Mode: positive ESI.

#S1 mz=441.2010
[59.0497, 10] <C3H7O+>, [70.0655, 4], [72.0811, 6] <C4H10N+>, [81.0700, 2], [84.0808, 7] <C5H10N+>, [86.0965, 5] <C5H12N+>, [95.0853, 5] <C7H11+>, [105.0698, 2], [107.0859, 3], [109.1012, 3], [119.0855, 3], [130.0863, 3], [131.0490, 4], [131.0703, 12] <C6H11O3+>, [133.1015, 2], [137.0595, 6] <C8H9O2+>, [145.0284, 24] <C9H5O2+>, [145.1013, 3], [146.0320, 1], [161.1324, 1], [177.0547, 100] <C10H9O3+ feruloyl acylium>, [178.0581, 10], [248.1277, 4] <C14H18NO3+ (*CCCCNC(=O)C=Cc1ccc(O)c(OC)c1)>, [265.1544, 26] <C14H21N2O3+ (*NCCCCNC(=O)C=Cc1ccc(O)c(OC)c1)>, [266.1583, 4], [353.2484, 5], [371.2592, 4], [389.2685, 6]
What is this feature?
[M+H]+ of C24H28N2O6: Diferuloyl putrescine, COc1cc(C=CC(=O)NCCCCNC(=O)C=Cc2ccc(O)c(OC)c2)ccc1O. Confidence 0.91. RT 206 s.
Possible structures for C24H28N2O6 [M+H]+ (probability): 0.91 Diferuloyl putrescine, COc1cc(C=CC(=O)NCCCCNC(=O)C=Cc2ccc(O)c(OC)c2)ccc1O | 0.09 none of these

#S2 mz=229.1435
[67.0546, 7] <C5H7+>, [69.0701, 4] <C5H9+>, [79.0543, 3], [81.0700, 22] <C6H9+>, [83.0493, 3], [83.0857, 3], [91.0543, 11] <C7H7+>, [93.0698, 4], [95.0856, 3], [97.0648, 5] <C6H9O+>, [105.0699, 14] <C8H9+>, [107.0856, 7] <C8H11+>, [109.0647, 3], [119.0855, 13] <C9H11+>, [121.1011, 11] <C9H13+>, [123.1168, 20] <C9H15+>, [129.0695, 3], [133.1013, 6] <C10H13+ loss of C2H8O4>, [147.1167, 100] <C11H15+ loss of CH6O4>, [148.1200, 13], [157.1012, 15] <C12H13+ loss of H8O4>, [165.1274, 45] <C11H17O+ loss of CH2O2 + H2O>, [166.1308, 6], [175.1117, 22] <C12H15O+ loss of 3 H2O>, [176.1152, 3], [193.1223, 8] <C12H17O2+ loss of 2 H2O>, [211.1326, 6] <C12H19O3+ loss of H2O>, [229.1434, 100] <C12H21O4+ precursor>
Identity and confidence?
Ion formula C12H21O4+; adduct and structure open. Confidence 1.00. RT 209 s.

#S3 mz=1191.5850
[53.0392, 6] <C4H5+>, [70.0654, 4], [81.0337, 22] <C5H5O+>, [85.0285, 13] <C4H5O2+>, [91.0391, 5] <C3H7O3+>, [97.0284, 29] <C5H5O2+>, [99.0442, 12] <C5H7O2+>, [103.0389, 5] <C4H7O3+>, [109.0284, 72] <C6H5O2+>, [127.0390, 100] <C6H7O3+>, [136.0756, 3], [141.0184, 17] <C6H5O4+>, [145.0496, 6] <C6H9O4+>, [149.1327, 6] <C11H17+>, [159.0294, 5] <C6H7O5+>, [163.0604, 3], [169.0496, 15] <C8H9O4+>, [187.0602, 51] <C8H11O5+>, [201.1645, 5] <C15H21+>, [203.1791, 3], [205.1589, 4], [219.1757, 3], [229.0711, 16] <C10H13O6+>, [247.0809, 33] <C10H15O7+>, [421.3464, 4], [439.3574, 6] <C30H47O2+>, [457.3676, 5] <C30H49O3+>, [584.5168, 3]
Which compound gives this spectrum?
Ion formula C57H91O26+; adduct and structure open. Confidence 0.98. RT 210 s.

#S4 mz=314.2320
[55.0548, 4], [60.0812, 10] <C3H10N+>, [67.0546, 5] <C5H7+>, [69.0702, 11] <C5H9+>, [81.0700, 21] <C6H9+>, [83.0857, 5] <C6H11+>, [85.0285, 100] <C4H5O2+>, [86.0967, 5] <C5H12N+>, [91.0545, 4], [93.0696, 5] <C7H9+>, [95.0852, 22] <C7H11+>, [97.0648, 4] <C6H9O+>, [107.0853, 10] <C8H11+>, [109.1011, 11] <C8H13+>, [119.0852, 9] <C9H11+>, [121.1010, 5] <C9H13+>, [133.1009, 10] <C10H13+>, [135.1163, 13] <C10H15+>, [145.1008, 4] <C11H13+>, [147.1165, 10] <C11H15+>, [153.1273, 18] <C10H17O+>, [163.1117, 5] <C11H15O+>, [248.9006, 5], [255.1592, 10] <C14H23O4+ loss of C3H9N>, [277.2155, 5], [297.0371, 5], [297.2200, 4], [314.2333, 49] <C17H32NO4+ precursor>
Best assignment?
Lipid: CAR 10:1 (C17H31NO4, [M+H]+). RT 212 s.

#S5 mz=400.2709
[60.0812, 28] <C3H10N+>, [67.0546, 5] <C5H7+>, [79.0544, 4], [81.0700, 5] <C6H9+>, [83.0857, 4] <C6H11+>, [85.0285, 91] <C4H5O2+>, [86.0318, 4], [93.0699, 8] <C7H9+>, [95.0855, 6] <C7H11+>, [97.0648, 3], [105.0699, 4] <C8H9+>, [107.0856, 4] <C8H11+>, [109.1011, 4] <C8H13+>, [111.0440, 4] <C6H7O2+>, [119.0855, 13] <C9H11+>, [121.1010, 6] <C9H13+>, [123.0803, 7] <C8H11O+>, [133.1014, 4], [137.0961, 10] <C9H13O+>, [144.1017, 7] <C7H14NO2+>, [161.1326, 6] <C12H17+>, [175.1481, 16] <C13H19+>, [185.1324, 13] <C14H17+>, [203.1430, 17] <C14H19O+>, [221.1537, 35] <C14H21O2+>, [222.1573, 7], [323.1849, 7] <C18H27O5+ loss of C3H11NO>, [400.2693, 100] <C21H38NO6+ precursor>
Best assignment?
Lipid: CAR 14:2;O2 (C21H37NO6, [M+H]+). Only the carbons, unsaturation and extra oxygens of the chain are known. RT 213 s.

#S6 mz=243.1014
[95.0492, 1] <C6H7O+ (*c1ccc(O)cc1)>, [105.0699, 10] <C8H9+>, [107.0491, 61] <C7H7O+ hydroxybenzyl>, [108.0524, 4], [121.0649, 2] <C8H9O+>, [123.0440, 97] <C7H7O2+>, [124.0474, 7], [133.0647, 100] <C9H9O+>, [134.0681, 11], [135.0441, 1] <C8H7O2+>, [137.0595, 3] <C8H9O2+>, [149.0596, 5] <C9H9O2+ (*C1COc2cc(O)ccc2C1)>, [216.0472, 2], [243.1015, 9] <C15H15O3+ precursor>
What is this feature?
Neutral formula C15H14O3 ([M+H]+); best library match Equol, SMILES Oc1ccc(C2COc3cc(O)ccc3C2)cc1. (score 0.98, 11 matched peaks). RT 215 s.

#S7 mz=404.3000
[60.0812, 19] <C3H10N+>, [67.0546, 11] <C5H7+>, [69.0702, 10] <C5H9+>, [81.0701, 23] <C6H9+>, [83.0857, 8] <C6H11+>, [85.0285, 50] <C4H5O2+>, [86.0604, 7] <C4H8NO+>, [93.0698, 6] <C7H9+>, [95.0855, 23] <C7H11+>, [97.1011, 12] <C7H13+>, [104.0706, 30] <C4H10NO2+>, [107.0853, 7] <C8H11+>, [109.1012, 21] <C8H13+>, [119.0857, 8] <C9H11+>, [121.1010, 7] <C9H13+>, [123.1167, 15] <C9H15+>, [133.1010, 7] <C10H13+>, [135.1165, 5] <C10H15+>, [144.1020, 5] <C7H14NO2+>, [147.1168, 5] <C11H15+>, [179.1797, 7] <C13H23+>, [189.1638, 14] <C14H21+>, [197.1898, 15] <C13H25O+>, [207.1742, 13] <C14H23O+>, [225.1846, 5] <C14H25O2+>, [228.0471, 8], [369.2419, 5], [404.3007, 100] <C21H42NO6+ precursor>
Best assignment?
Level 3: CAR 14:0;O2 | C21H41NO6 | [M+H]+. RT 216 s.

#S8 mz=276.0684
[72.0810, 13], [81.0700, 4] <C6H9+>, [93.0699, 5] <C7H9+>, [121.1011, 4], [133.1009, 4], [147.1166, 4], [173.0599, 6] <C11H9O2+>, [184.0517, 5], [186.0678, 4], [189.0371, 5] <C11H9OS+ loss of C3H5NO2>, [199.0210, 6] <C12H7OS+ loss of C2H7NO2>, [200.0290, 73] <C12H8OS+•>, [201.0340, 15], [202.0084, 14] <C11H6O2S+•>, [202.0322, 24], [216.0243, 21] <C12H8O2S+•>, [216.0480, 22] <C12H10NOS+ loss of C2H4O2>, [217.0320, 100] <C12H9O2S+ loss of C2H5NO>, [218.0374, 26], [231.0475, 82] <C13H11O2S+ loss of CH3NO>, [232.0505, 16], [243.0350, 4], [244.0424, 62] <C13H10NO2S+ loss of CH4O>, [245.0472, 12], [245.1385, 4], [259.0419, 32] <C14H11O3S+ loss of NH3>, [260.0453, 6], [276.0686, 55] <C14H14NO3S+ precursor>
Best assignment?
Ion formula C14H14NO3S+; adduct and structure open. Confidence 0.90. RT 218 s.

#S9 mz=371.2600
[67.0547, 6] <C5H7+>, [81.0700, 10] <C6H9+>, [85.0285, 13] <C4H5O2+>, [93.0702, 7] <C7H9+>, [95.0855, 13] <C7H11+>, [99.0442, 6] <C5H7O2+>, [101.0596, 10] <C5H9O2+>, [105.0701, 7] <C8H9+>, [107.0857, 6] <C8H11+>, [109.1011, 9] <C8H13+>, [119.0859, 7] <C9H11+>, [121.1015, 8] <C9H13+>, [133.1014, 8] <C10H13+>, [145.1014, 10] <C11H13+>, [147.1169, 7] <C11H15+>, [157.1012, 10] <C12H13+>, [159.1169, 15] <C12H15+>, [173.1326, 7] <C13H17+>, [183.1182, 8], [197.1332, 7] <C15H17+>, [211.1487, 7] <C16H19+>, [225.1647, 6] <C17H21+>, [259.1703, 6] <C17H23O2+>, [293.2119, 7] <C18H29O3+ loss of C6H6>, [335.2372, 18] <C24H31O+ loss of 2 H2O>, [353.2478, 55] <C24H33O2+ loss of H2O>, [354.2524, 17], [371.2597, 100] <C24H35O3+ precursor>
Best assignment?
Ion formula C24H35O3+; adduct and structure open. Likely class: Steroids and steroid derivatives. Confidence 1.00. RT 220 s.

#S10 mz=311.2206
[55.0548, 11] <C4H7+>, [67.0546, 24] <C5H7+>, [69.0701, 14] <C5H9+>, [79.0544, 12] <C6H7+>, [81.0700, 37] <C6H9+>, [83.0857, 16] <C6H11+>, [93.0698, 22] <C7H9+>, [95.0856, 35] <C7H11+>, [97.1012, 12] <C7H13+>, [107.0855, 15] <C8H11+>, [109.1011, 24] <C8H13+>, [111.0803, 12] <C7H11O+>, [119.0856, 14] <C9H11+>, [121.1013, 24] <C9H13+>, [131.0855, 13] <C10H11+>, [133.1011, 17] <C10H13+>, [135.1169, 13] <C10H15+>, [139.1116, 14] <C9H15O+>, [147.1168, 14] <C11H15+>, [149.0962, 10] <C10H13O+>, [153.0911, 14] <C9H13O2+>, [163.1117, 10] <C11H15O+>, [167.1067, 16] <C10H15O2+>, [257.1891, 10] <C18H25O+ loss of 3 H2O>, [275.1997, 54] <C18H27O2+ loss of 2 H2O>, [276.2037, 15], [293.2106, 100] <C18H29O3+ loss of H2O>, [294.2134, 25]
Best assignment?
Ion formula C18H31O4+; adduct and structure open. Confidence 1.00. RT 220 s.

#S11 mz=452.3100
[57.0704, 4] <C4H9+>, [67.0546, 3] <C5H7+>, [71.0858, 4] <C5H11+>, [81.0700, 5] <C6H9+>, [84.0809, 3] <C5H10N+>, [93.0699, 3] <C7H9+>, [95.0604, 5] <C5H7N2+>, [95.0855, 4] <C7H11+>, [105.0698, 3] <C8H9+>, [107.0856, 3] <C8H11+>, [109.1015, 3] <C8H13+>, [110.0713, 43] <C5H8N3+>, [112.0870, 6] <C5H10N3+>, [121.1011, 5] <C9H13+>, [141.1273, 3] <C9H17O+>, [145.1013, 6] <C11H13+>, [147.1168, 3] <C11H15+>, [156.0769, 28] <C6H10N3O2+>, [159.1168, 3] <C12H15+>, [173.1331, 4] <C13H17+>, [175.1481, 4] <C13H19+>, [185.1323, 3] <C14H17+>, [199.1483, 3] <C15H19+>, [226.0327, 3], [406.3068, 19] <C23H40N3O3+ loss of CH2O2>, [407.3096, 6], [435.2864, 3] <C24H39N2O5+ loss of NH3>, [452.3122, 100] <C24H42N3O5+ precursor>
Annotation?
Likely formula C24H41N3O5 ([M+H]+, ion C24H42N3O5+). Confidence 0.88. RT 221 s.
Possible structures for C24H41N3O5 [M+H]+ (probability): 0.21 O=C(O)CCCCCCCCCCCCCCCCC(=O)NC(Cc1cnc[nH]1)C(=O)O (in silico) | 0.79 none of these

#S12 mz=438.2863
[59.0496, 15] <C3H7O+>, [60.0813, 23] <C3H10N+>, [81.0700, 4], [85.0286, 100] <C4H5O2+>, [86.0318, 3], [95.0855, 5] <C7H11+>, [103.0753, 3], [107.0856, 3], [109.1010, 3], [119.0853, 3], [123.0440, 49] <C7H7O2+>, [124.0474, 3], [131.0702, 13] <C6H11O3+>, [142.0265, 3], [144.1019, 6] <C7H14NO2+>, [149.0598, 3], [149.1328, 3], [163.0754, 8] <C10H11O2+>, [173.1327, 3], [179.0340, 14] <C9H7O4+>, [189.1122, 4], [235.0966, 7] <C13H15O4+>, [249.1858, 4] <C16H25O2+>, [277.1794, 39] <C17H25O3+>, [278.1827, 7], [299.0900, 3], [379.2110, 8] <C21H31O6+ loss of C3H9N>, [438.2851, 82] <C24H40NO6+ precursor>
What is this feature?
[M+H]+ of CAR 17:4;O2, C24H39NO6 (rule-based lipid annotation). Only the carbons, unsaturation and extra oxygens of the chain are known. RT 221 s.

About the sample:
Sample origin: Mus musculus
Instrument: Q Exactive
Preparation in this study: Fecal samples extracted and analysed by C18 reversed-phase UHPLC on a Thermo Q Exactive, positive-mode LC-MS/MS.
Sample: strain: C57BL/6N; material: feces; time: day 4 of sleep disruption; medium: regular chow diet; latitude and longitude as deposited: 42.06 N, 87.67 W; method: C18 RP UHPLC, Q Exactive, positive mode; treatment: control (no sleep disruption)
Dataset: ONR MouseStudy
